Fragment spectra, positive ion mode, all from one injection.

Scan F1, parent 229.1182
70.066: 46 [C4H8N+], 72.081: 555 [C4H10N+], 84.045: 181 [C4H6NO+], 86.097: 108 [C5H12N+], 95.086: 66 [C7H11+], 113.035: 43 [C4H5N2O2+], 138.091: 59 [C8H12NO+ (loss of C2H5NO3)], 141.102: 264 [C7H13N2O+ (loss of C3H4O3)], 155.117: 65 [C8H15N2O+ (loss of C2H2O3)], 169.097: 59 [C8H13N2O2+ (loss of C2H4O2)], 172.006: 190, 183.022: 210, 183.112: 1000 [C9H15N2O2+ (loss of CH2O2)], 211.107: 565 [C10H15N2O3+ (loss of H2O)]
Interpretation: Likely formula C10H16N2O4 ([M+H]+, ion C10H17N2O4+). Class: Carboxylic acids and derivatives. (p = 0.98). RT = 440 s.
Chance of each structure for C10H16N2O4 [M+H]+: 48% 3-(3,6-dioxo-5-propan-2-ylpiperazin-2-yl)propanoic acid, CC(C)C1NC(=O)C(CCC(=O)O)NC1=O; 8% Pyroglutamylvaline, CC(C)C(NC(=O)C1CCC(=O)N1)C(=O)O; 44% none of these

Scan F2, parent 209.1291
70.066: 44 [C4H8N+], 90.122: 22, 120.081: 152 [C8H10N+ (loss of C3H7NO2)], 121.084: 146, 125.071: 514 [C6H9N2O+ (loss of C5H8O)], 153.065: 126 [C7H9N2O2+ (loss of C4H8)], 163.095: 27, 163.121: 24 [C10H15N2+ (loss of CH2O2)], 167.090: 43, 181.096: 26 [C9H13N2O2+ (loss of C2H4)], 181.133: 53 [C10H17N2O+ (loss of CO)], 191.033: 57, 191.081: 27, 209.128: 1000 [precursor]
Interpretation: The ion is C11H17N2O2+. Class: Carboxylic acids and derivatives. (p = 0.92). RT = 444 s

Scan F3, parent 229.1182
72.081: 654 [C4H10N+], 84.045: 240 [C4H6NO+], 86.097: 119 [C5H12N+], 95.086: 87 [C7H11+], 113.060: 49 [C6H9O2+], 113.107: 46 [C6H13N2+], 138.091: 81 [C8H12NO+ (loss of C2H5NO3)], 141.102: 317 [C7H13N2O+ (loss of C3H4O3)], 155.117: 70 [C8H15N2O+ (loss of C2H2O3)], 169.096: 106 [C8H13N2O2+ (loss of C2H4O2)], 172.006: 154, 183.021: 136, 183.112: 1000 [C9H15N2O2+ (loss of CH2O2)], 211.107: 591 [C10H15N2O3+ (loss of H2O)]
Interpretation: Likely formula C10H16N2O4 ([M+H]+, ion C10H17N2O4+). Class: Carboxylic acids and derivatives. (p = 0.98). RT = 442 s.
Chance of each structure for C10H16N2O4 [M+H]+: 48% 3-(3,6-dioxo-5-propan-2-ylpiperazin-2-yl)propanoic acid, CC(C)C1NC(=O)C(CCC(=O)O)NC1=O; 8% Pyroglutamylvaline, CC(C)C(NC(=O)C1CCC(=O)N1)C(=O)O; 44% none of these

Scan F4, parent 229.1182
72.081: 614 [C4H10N+], 84.045: 206 [C4H6NO+], 86.097: 87 [C5H12N+], 95.086: 26, 138.091: 74 [C8H12NO+ (loss of C2H5NO3)], 141.102: 255 [C7H13N2O+ (loss of C3H4O3)], 155.118: 89 [C8H15N2O+ (loss of C2H2O3)], 169.097: 43 [C8H13N2O2+ (loss of C2H4O2)], 172.006: 164, 183.022: 96, 183.112: 1000 [C9H15N2O2+ (loss of CH2O2)], 201.123: 36, 211.107: 513 [C10H15N2O3+ (loss of H2O)], 229.117: 40 [precursor]
Interpretation: Likely formula C10H16N2O4 ([M+H]+, ion C10H17N2O4+). Class: Carboxylic acids and derivatives. (p = 0.98). RT = 446 s.
Chance of each structure for C10H16N2O4 [M+H]+: 48% 3-(3,6-dioxo-5-propan-2-ylpiperazin-2-yl)propanoic acid, CC(C)C1NC(=O)C(CCC(=O)O)NC1=O; 8% Pyroglutamylvaline, CC(C)C(NC(=O)C1CCC(=O)N1)C(=O)O; 44% none of these

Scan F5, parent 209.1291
67.055: 31 [C5H7+], 70.066: 81 [C4H8N+], 120.081: 205 [C8H10N+ (loss of C3H7NO2)], 121.084: 137, 125.071: 520 [C6H9N2O+ (loss of C5H8O)], 143.892: 21, 153.065: 138 [C7H9N2O2+ (loss of C4H8)], 153.138: 46 [C9H17N2+ (loss of C2O2)], 166.085: 50 [C9H12NO2+ (loss of C2H5N)], 167.090: 35, 181.096: 57 [C9H13N2O2+ (loss of C2H4)], 181.133: 43 [C10H17N2O+ (loss of CO)], 191.033: 49, 209.127: 1000 [precursor]
Interpretation: The ion is C11H17N2O2+. Class: Carboxylic acids and derivatives. (p = 0.92). RT = 438 s

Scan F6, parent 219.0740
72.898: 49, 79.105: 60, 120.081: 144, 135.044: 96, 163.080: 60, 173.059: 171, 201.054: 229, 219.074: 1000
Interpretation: Unassigned. RT = 439 s

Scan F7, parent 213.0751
68.998: 46, 69.034: 385 [C4H5O+], 70.066: 47, 86.097: 59, 87.045: 51 [C4H7O2+], 111.008: 413 [C5H3O3+], 111.044: 63 [C6H7O2+], 127.039: 1000 [C6H7O3+ (loss of C4H6O2)], 139.039: 104 [C7H7O3+ (loss of C3H6O2)], 153.018: 134 [C7H5O4+ (loss of C3H8O)], 153.054: 88 [C8H9O3+ (loss of C2H4O2)], 169.049: 318 [C8H9O4+ (loss of C2H4O)], 171.028: 87 [C7H7O5+ (loss of C3H6)], 195.065: 169 [C10H11O4+ (loss of H2O)]
Interpretation: Likely formula C10H12O5 ([M+H]+, ion C10H13O5+). (p = 0.98). RT = 443 s.
Chance of each structure for C10H12O5 [M+H]+: 14% CC(O)CC(=O)Cc1cc(O)cc(=O)o1 (in silico); 86% none of these

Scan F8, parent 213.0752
68.998: 57 [C3HO2+], 69.034: 328 [C4H5O+], 70.066: 41, 111.008: 438 [C5H3O3+], 111.044: 42 [C6H7O2+], 127.039: 1000 [C6H7O3+ (loss of C4H6O2)], 129.054: 56 [C6H9O3+ (loss of C4H4O2)], 139.039: 60 [C7H7O3+ (loss of C3H6O2)], 153.018: 162 [C7H5O4+ (loss of C3H8O)], 153.054: 94 [C8H9O3+ (loss of C2H4O2)], 169.049: 284 [C8H9O4+ (loss of C2H4O)], 171.029: 79 [C7H7O5+ (loss of C3H6)], 171.101: 44, 195.064: 167 [C10H11O4+ (loss of H2O)]
Interpretation: Likely formula C10H12O5 ([M+H]+, ion C10H13O5+). (p = 0.99). RT = 447 s.
Chance of each structure for C10H12O5 [M+H]+: 14% CC(O)CC(=O)Cc1cc(O)cc(=O)o1 (in silico); 86% none of these

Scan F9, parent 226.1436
134.059: 41, 136.075: 66 [C8H10NO+ (loss of C4H10O2)], 138.081: 38, 138.091: 121 [C8H12NO+ (loss of C4H8O2)], 162.090: 35 [C10H12NO+ (loss of C2H8O2)], 164.106: 25 [C10H14NO+ (loss of C2H6O2)], 166.086: 44 [C9H12NO2+ (loss of C3H8O)], 180.064: 54, 185.129: 36, 186.788: 26, 190.121: 37 [C12H16NO+ (loss of 2 H2O)], 208.097: 33, 208.133: 311 [C12H18NO2+ (loss of H2O)], 226.143: 1000 [precursor]
Interpretation: Likely formula C12H19NO3 ([M+H]+, ion C12H20NO3+). (p = 0.92). RT = 438 s

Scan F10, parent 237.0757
97.976: 32, 101.079: 31, 107.049: 63 [C7H7O+], 119.147: 28, 135.045: 30, 153.054: 237 [C8H9O3+ (loss of C4H4O2)], 171.065: 1000 [C8H11O4+ (loss of C4H2O)], 195.064: 370 [C10H11O4+ (loss of C2H2O)], 196.093: 53, 219.065: 63 [C12H11O4+ (loss of H2O)], 237.074: 173 [precursor]
Interpretation: Likely formula C12H12O5 ([M+H]+, ion C12H13O5+). (p = 0.74). RT = 446 s

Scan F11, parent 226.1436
71.050: 47 [C4H7O+], 97.907: 27, 116.070: 31 [C5H10NO2+], 118.042: 26, 136.075: 65 [C8H10NO+ (loss of C4H10O2)], 137.079: 37, 138.091: 136 [C8H12NO+ (loss of C4H8O2)], 166.085: 40 [C9H12NO2+ (loss of C3H8O)], 180.065: 55, 208.132: 336 [C12H18NO2+ (loss of H2O)], 226.143: 1000 [precursor]
Interpretation: Likely formula C12H19NO3 ([M+H]+, ion C12H20NO3+). (p = 0.71). RT = 439 s

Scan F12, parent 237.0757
91.878: 47, 93.085: 34, 94.065: 30, 101.983: 35, 107.049: 37, 111.008: 35, 118.987: 31, 153.054: 160 [C8H9O3+ (loss of C4H4O2)], 171.065: 1000 [C8H11O4+ (loss of C4H2O)], 177.054: 69 [C10H9O3+ (loss of C2H4O2)], 195.065: 349 [C10H11O4+ (loss of C2H2O)], 215.866: 38, 219.064: 62 [C12H11O4+ (loss of H2O)], 237.073: 161 [precursor]
Interpretation: Likely formula C12H12O5 ([M+H]+, ion C12H13O5+). (p = 0.74). RT = 441 s

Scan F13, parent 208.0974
120.081: 1000 [C8H10N+ phenylalanine immonium], 136.075: 23, 148.075: 27, 162.054: 28, 162.091: 148 [C10H12NO+ (loss of CH2O2)], 166.086: 355 [C9H12NO2+ (loss of C2H2O)], 190.122: 48, 208.095: 21 [precursor]
Interpretation: Level 2: N-acetylphenylalanine | C11H13NO3 | [M+H]+ | CC(=O)NC(Cc1ccccc1)C(=O)O. Class: Organic acids and derivatives / Carboxylic acids and derivatives. RT = 443 s

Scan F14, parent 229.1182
72.081: 628 [C4H10N+], 84.045: 169 [C4H6NO+], 86.097: 159 [C5H12N+], 95.086: 77 [C7H11+], 113.059: 44 [C6H9O2+], 116.071: 93 [C5H10NO2+], 138.090: 62 [C8H12NO+ (loss of C2H5NO3)], 141.102: 354 [C7H13N2O+ (loss of C3H4O3)], 155.118: 96 [C8H15N2O+ (loss of C2H2O3)], 169.096: 95 [C8H13N2O2+ (loss of C2H4O2)], 172.005: 178, 183.022: 175, 183.112: 1000 [C9H15N2O2+ (loss of CH2O2)], 211.107: 590 [C10H15N2O3+ (loss of H2O)]
Interpretation: Likely formula C10H16N2O4 ([M+H]+, ion C10H17N2O4+). Class: Carboxylic acids and derivatives. (p = 0.97). RT = 439 s.
Chance of each structure for C10H16N2O4 [M+H]+: 48% 3-(3,6-dioxo-5-propan-2-ylpiperazin-2-yl)propanoic acid, CC(C)C1NC(=O)C(CCC(=O)O)NC1=O; 8% Pyroglutamylvaline, CC(C)C(NC(=O)C1CCC(=O)N1)C(=O)O; 44% none of these

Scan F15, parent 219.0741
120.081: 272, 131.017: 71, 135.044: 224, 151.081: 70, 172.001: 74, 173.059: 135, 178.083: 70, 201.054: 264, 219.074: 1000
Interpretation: Unassigned. RT = 446 s

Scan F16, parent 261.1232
70.066: 1000 [C4H8N+ pyrrolinium (proline/pyrrolidine immonium)], 72.081: 99, 74.061: 87, 86.097: 62, 98.060: 140 [C5H8NO+], 107.049: 195 [C7H7O+ hydroxybenzyl], 116.071: 42, 136.075: 995 [C8H10NO+ tyrosine immonium], 147.044: 59 [C9H7O2+], 148.040: 39, 154.073: 72, 155.081: 161 [C7H11N2O2+ (*C1N=C(O)C2CCCN2C1=O)], 233.127: 82 [C13H17N2O2+ (loss of CO)], 261.122: 718 [precursor]
Interpretation: Putatively cyclo(tyrosyl-prolyl) (C14H16N2O3, [M+H]+): O=C1C(Cc2ccc(O)cc2)N=C(O)C2CCCN12. Belongs to Carboxylic acids and derivatives. RT = 440 s

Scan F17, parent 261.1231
70.066: 814 [C4H8N+ pyrrolinium (proline/pyrrolidine immonium)], 72.081: 109, 74.061: 91, 86.097: 40, 98.060: 163 [C5H8NO+], 107.049: 248 [C7H7O+ hydroxybenzyl], 116.071: 51, 118.086: 69, 136.075: 1000 [C8H10NO+ tyrosine immonium], 147.043: 76 [C9H7O2+], 155.081: 190 [C7H11N2O2+ (*C1N=C(O)C2CCCN2C1=O)], 167.081: 56, 233.127: 133 [C13H17N2O2+ (loss of CO)], 261.123: 824 [precursor]
Interpretation: [M+H]+, C14H16N2O3, O=C1C(Cc2ccc(O)cc2)N=C(O)C2CCCN12, cyclo(tyrosyl-prolyl) [level 2]. (Organic acids and derivatives / Carboxylic acids and derivatives). RT = 446 s

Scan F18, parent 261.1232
70.066: 889 [C4H8N+ pyrrolinium (proline/pyrrolidine immonium)], 72.082: 101, 74.061: 91, 98.061: 194 [C5H8NO+], 107.049: 304 [C7H7O+ hydroxybenzyl], 120.082: 46, 136.075: 1000 [C8H10NO+ tyrosine immonium], 144.066: 44, 154.074: 84, 155.081: 207 [C7H11N2O2+ (*C1N=C(O)C2CCCN2C1=O)], 195.076: 51, 233.128: 102 [C13H17N2O2+ (loss of CO)], 243.073: 47, 261.123: 821 [precursor]
Interpretation: cyclo(tyrosyl-prolyl), C14H16N2O3, [M+H]+, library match (level 2). SMILES O=C1C(Cc2ccc(O)cc2)N=C(O)C2CCCN12. Belongs to Carboxylic acids and derivatives. RT = 438 s

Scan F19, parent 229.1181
72.081: 581 [C4H10N+], 84.045: 240 [C4H6NO+], 86.097: 89 [C5H12N+], 91.883: 48, 95.086: 36, 113.060: 42 [C6H9O2+], 138.091: 57 [C8H12NO+ (loss of C2H5NO3)], 141.102: 285 [C7H13N2O+ (loss of C3H4O3)], 155.117: 92 [C8H15N2O+ (loss of C2H2O3)], 169.097: 79 [C8H13N2O2+ (loss of C2H4O2)], 172.006: 178, 183.022: 109, 183.112: 1000 [C9H15N2O2+ (loss of CH2O2)], 211.107: 570 [C10H15N2O3+ (loss of H2O)]
Interpretation: Likely formula C10H16N2O4 ([M+H]+, ion C10H17N2O4+). Class: Carboxylic acids and derivatives. (p = 0.98). RT = 444 s.
Chance of each structure for C10H16N2O4 [M+H]+: 48% 3-(3,6-dioxo-5-propan-2-ylpiperazin-2-yl)propanoic acid, CC(C)C1NC(=O)C(CCC(=O)O)NC1=O; 8% Pyroglutamylvaline, CC(C)C(NC(=O)C1CCC(=O)N1)C(=O)O; 44% none of these

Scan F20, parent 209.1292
70.066: 50 [C4H8N+], 120.081: 188 [C8H10N+ (loss of C3H7NO2)], 121.084: 125, 125.071: 573 [C6H9N2O+ (loss of C5H8O)], 153.066: 120 [C7H9N2O2+ (loss of C4H8)], 153.138: 31 [C9H17N2+ (loss of C2O2)], 163.122: 29 [C10H15N2+ (loss of CH2O2)], 166.086: 44 [C9H12NO2+ (loss of C2H5N)], 167.090: 39, 181.097: 41 [C9H13N2O2+ (loss of C2H4)], 181.133: 56 [C10H17N2O+ (loss of CO)], 185.936: 23, 191.033: 39, 209.128: 1000 [precursor]
Interpretation: The ion is C11H17N2O2+. (p = 0.99). RT = 441 s

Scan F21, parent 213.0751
69.034: 331 [C4H5O+], 70.066: 50, 72.081: 46, 94.029: 52, 111.008: 374 [C5H3O3+], 127.039: 1000 [C6H7O3+ (loss of C4H6O2)], 139.039: 122 [C7H7O3+ (loss of C3H6O2)], 153.018: 141 [C7H5O4+ (loss of C3H8O)], 153.054: 102 [C8H9O3+ (loss of C2H4O2)], 169.049: 309 [C8H9O4+ (loss of C2H4O)], 171.029: 90 [C7H7O5+ (loss of C3H6)], 171.101: 59, 195.064: 175 [C10H11O4+ (loss of H2O)], 195.101: 56
Interpretation: Likely formula C10H12O5 ([M+H]+, ion C10H13O5+). (p = 0.98). RT = 440 s.
Chance of each structure for C10H12O5 [M+H]+: 14% CC(O)CC(=O)Cc1cc(O)cc(=O)o1 (in silico); 86% none of these

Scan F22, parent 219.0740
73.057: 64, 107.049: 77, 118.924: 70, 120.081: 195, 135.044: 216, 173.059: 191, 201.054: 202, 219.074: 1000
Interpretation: No annotation. RT = 440 s

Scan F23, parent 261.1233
70.066: 792 [C4H8N+ pyrrolinium (proline/pyrrolidine immonium)], 72.081: 81, 74.061: 105, 86.097: 51, 98.060: 107 [C5H8NO+], 107.049: 237 [C7H7O+ hydroxybenzyl], 116.070: 51, 118.086: 46, 136.075: 1000 [C8H10NO+ tyrosine immonium], 147.044: 66 [C9H7O2+], 154.074: 45, 155.081: 186 [C7H11N2O2+ (*C1N=C(O)C2CCCN2C1=O)], 233.127: 97 [C13H17N2O2+ (loss of CO)], 261.122: 714 [precursor]
Interpretation: cyclo(tyrosyl-prolyl), C14H16N2O3, [M+H]+, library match (level 2). SMILES O=C1C(Cc2ccc(O)cc2)N=C(O)C2CCCN12. Belongs to Organic acids and derivatives > Carboxylic acids and derivatives. RT = 441 s

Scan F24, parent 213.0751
68.998: 63 [C3HO2+], 69.034: 354 [C4H5O+], 70.066: 48, 72.081: 49, 86.097: 64, 111.008: 372 [C5H3O3+], 111.044: 50 [C6H7O2+], 127.039: 1000 [C6H7O3+ (loss of C4H6O2)], 139.038: 92 [C7H7O3+ (loss of C3H6O2)], 153.018: 150 [C7H5O4+ (loss of C3H8O)], 153.054: 108 [C8H9O3+ (loss of C2H4O2)], 169.049: 279 [C8H9O4+ (loss of C2H4O)], 171.028: 65 [C7H7O5+ (loss of C3H6)], 195.064: 180 [C10H11O4+ (loss of H2O)]
Interpretation: Likely formula C10H12O5 ([M+H]+, ion C10H13O5+). (p = 0.98). RT = 442 s.
Chance of each structure for C10H12O5 [M+H]+: 14% CC(O)CC(=O)Cc1cc(O)cc(=O)o1 (in silico); 86% none of these

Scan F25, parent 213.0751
68.998: 47 [C3HO2+], 69.034: 292 [C4H5O+], 70.066: 77, 86.097: 66, 111.008: 421 [C5H3O3+], 111.044: 59 [C6H7O2+], 127.039: 1000 [C6H7O3+ (loss of C4H6O2)], 139.038: 143 [C7H7O3+ (loss of C3H6O2)], 153.018: 111 [C7H5O4+ (loss of C3H8O)], 153.054: 81 [C8H9O3+ (loss of C2H4O2)], 169.049: 302 [C8H9O4+ (loss of C2H4O)], 171.028: 70 [C7H7O5+ (loss of C3H6)], 171.101: 76, 195.064: 170 [C10H11O4+ (loss of H2O)]
Interpretation: Likely formula C10H12O5 ([M+H]+, ion C10H13O5+). (p = 0.97). RT = 439 s.
Chance of each structure for C10H12O5 [M+H]+: 14% CC(O)CC(=O)Cc1cc(O)cc(=O)o1 (in silico); 86% none of these

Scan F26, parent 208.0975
120.081: 1000 [C8H10N+ phenylalanine immonium], 136.075: 33, 138.091: 21, 162.091: 134 [C10H12NO+ (loss of CH2O2)], 166.086: 293 [C9H12NO2+ (loss of C2H2O)], 190.122: 28, 208.095: 24 [precursor]
Interpretation: C11H13NO3, seen as [M+H]+. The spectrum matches N-acetylphenylalanine, CC(=O)NC(Cc1ccccc1)C(=O)O (MSI level 2). Class: Organic acids and derivatives / Carboxylic acids and derivatives. RT = 442 s

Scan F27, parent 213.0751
68.998: 60 [C3HO2+], 69.034: 320 [C4H5O+], 70.066: 49, 86.097: 40, 111.008: 359 [C5H3O3+], 111.044: 47 [C6H7O2+], 127.039: 1000 [C6H7O3+ (loss of C4H6O2)], 129.054: 51 [C6H9O3+ (loss of C4H4O2)], 139.039: 87 [C7H7O3+ (loss of C3H6O2)], 153.018: 148 [C7H5O4+ (loss of C3H8O)], 153.054: 81 [C8H9O3+ (loss of C2H4O2)], 169.049: 330 [C8H9O4+ (loss of C2H4O)], 171.028: 70 [C7H7O5+ (loss of C3H6)], 195.064: 175 [C10H11O4+ (loss of H2O)]
Interpretation: Likely formula C10H12O5 ([M+H]+, ion C10H13O5+). (p = 0.99). RT = 446 s.
Chance of each structure for C10H12O5 [M+H]+: 14% CC(O)CC(=O)Cc1cc(O)cc(=O)o1 (in silico); 86% none of these

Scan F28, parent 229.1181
55.055: 41 [C4H7+], 72.081: 560 [C4H10N+], 84.045: 224 [C4H6NO+], 86.097: 121 [C5H12N+], 95.086: 48 [C7H11+], 113.035: 45 [C4H5N2O2+], 138.091: 45 [C8H12NO+ (loss of C2H5NO3)], 141.101: 287 [C7H13N2O+ (loss of C3H4O3)], 155.118: 78 [C8H15N2O+ (loss of C2H2O3)], 169.096: 65 [C8H13N2O2+ (loss of C2H4O2)], 172.005: 140, 183.021: 150, 183.112: 1000 [C9H15N2O2+ (loss of CH2O2)], 211.107: 569 [C10H15N2O3+ (loss of H2O)]
Interpretation: Likely formula C10H16N2O4 ([M+H]+, ion C10H17N2O4+). Class: Carboxylic acids and derivatives. (p = 0.98). RT = 443 s.
Chance of each structure for C10H16N2O4 [M+H]+: 48% 3-(3,6-dioxo-5-propan-2-ylpiperazin-2-yl)propanoic acid, CC(C)C1NC(=O)C(CCC(=O)O)NC1=O; 8% Pyroglutamylvaline, CC(C)C(NC(=O)C1CCC(=O)N1)C(=O)O; 44% none of these

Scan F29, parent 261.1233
70.066: 856 [C4H8N+ pyrrolinium (proline/pyrrolidine immonium)], 72.081: 80, 74.061: 89, 98.060: 174 [C5H8NO+], 107.049: 262 [C7H7O+ hydroxybenzyl], 118.086: 93, 132.101: 65, 136.075: 1000 [C8H10NO+ tyrosine immonium], 147.044: 66 [C9H7O2+], 154.073: 73, 155.081: 191 [C7H11N2O2+ (*C1N=C(O)C2CCCN2C1=O)], 167.080: 51, 233.128: 108 [C13H17N2O2+ (loss of CO)], 261.122: 781 [precursor]
Interpretation: [M+H]+ of cyclo(tyrosyl-prolyl) (C14H16N2O3); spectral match. O=C1C(Cc2ccc(O)cc2)N=C(O)C2CCCN12. Compound class: Organic acids and derivatives > Carboxylic acids and derivatives. RT = 443 s

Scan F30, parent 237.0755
80.088: 30, 92.080: 30, 93.058: 31, 107.049: 104 [C7H7O+], 111.008: 50 [C5H3O3+], 135.043: 34, 153.054: 148 [C8H9O3+ (loss of C4H4O2)], 171.065: 1000 [C8H11O4+ (loss of C4H2O)], 174.795: 30, 195.065: 315 [C10H11O4+ (loss of C2H2O)], 198.968: 34, 219.063: 54 [C12H11O4+ (loss of H2O)], 222.206: 32, 237.075: 103 [precursor]
Interpretation: Likely formula C12H12O5 ([M+H]+, ion C12H13O5+). (p = 0.73). RT = 445 s

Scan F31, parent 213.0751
68.998: 63 [C3HO2+], 69.034: 360 [C4H5O+], 72.081: 44, 111.008: 420 [C5H3O3+], 111.044: 58 [C6H7O2+], 127.039: 1000 [C6H7O3+ (loss of C4H6O2)], 129.054: 44 [C6H9O3+ (loss of C4H4O2)], 139.039: 96 [C7H7O3+ (loss of C3H6O2)], 153.018: 160 [C7H5O4+ (loss of C3H8O)], 153.054: 83 [C8H9O3+ (loss of C2H4O2)], 169.049: 359 [C8H9O4+ (loss of C2H4O)], 171.028: 67 [C7H7O5+ (loss of C3H6)], 171.101: 54, 195.064: 176 [C10H11O4+ (loss of H2O)]
Interpretation: Likely formula C10H12O5 ([M+H]+, ion C10H13O5+). (p = 0.98). RT = 444 s.
Chance of each structure for C10H12O5 [M+H]+: 14% CC(O)CC(=O)Cc1cc(O)cc(=O)o1 (in silico); 86% none of these

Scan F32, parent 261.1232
70.066: 904 [C4H8N+ pyrrolinium (proline/pyrrolidine immonium)], 72.081: 80, 74.061: 100, 86.097: 63, 98.060: 191 [C5H8NO+], 107.049: 216 [C7H7O+ hydroxybenzyl], 118.086: 97, 136.075: 1000 [C8H10NO+ tyrosine immonium], 144.065: 40, 147.043: 45 [C9H7O2+], 155.081: 162 [C7H11N2O2+ (*C1N=C(O)C2CCCN2C1=O)], 195.076: 56, 233.127: 101 [C13H17N2O2+ (loss of CO)], 261.122: 798 [precursor]
Interpretation: [M+H]+ of cyclo(tyrosyl-prolyl) (C14H16N2O3); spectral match. O=C1C(Cc2ccc(O)cc2)N=C(O)C2CCCN12. (Organic acids and derivatives > Carboxylic acids and derivatives). RT = 444 s

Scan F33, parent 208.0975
120.081: 1000 [C8H10N+ phenylalanine immonium], 136.075: 32, 138.091: 24, 162.055: 27, 162.091: 119 [C10H12NO+ (loss of CH2O2)], 166.086: 360 [C9H12NO2+ (loss of C2H2O)], 190.122: 45
Interpretation: [M+H]+, C11H13NO3, C(=O)(O)C(Cc1ccccc1)NC(C)=O, N-acetylphenylalanine [level 2] A positional isomer or stereoisomer could give the same spectrum. Class: Organic acids and derivatives > Carboxylic acids and derivatives. RT = 446 s

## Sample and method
Source: Streptomyces coelicolor
MS platform: Diones UltiMate 3000
Preparation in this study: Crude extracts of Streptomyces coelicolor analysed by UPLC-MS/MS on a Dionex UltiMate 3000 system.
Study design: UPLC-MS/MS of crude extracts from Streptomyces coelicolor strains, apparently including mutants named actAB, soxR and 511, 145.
Project: Streptomyces data August 2019
Repository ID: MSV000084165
